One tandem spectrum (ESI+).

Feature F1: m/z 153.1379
109.076:455 [C6H9N2+ loss of C3H8]
111.092:1000 [C6H11N2+ loss of C3H6]
112.102:310
125.106:281 [C7H13N2+ loss of C2H4]
126.117:172
137.106:73 [C8H13N2+ loss of CH4]
153.141:142
Annotation?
The ion is C9H17N2+. Estimated probability 0.99. tR 270 s.

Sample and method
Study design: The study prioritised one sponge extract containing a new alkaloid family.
Run type: standard
Method: UPLC-QTOF MS/MS, Agilent 6545
Dataset: Marine Specimens Lab
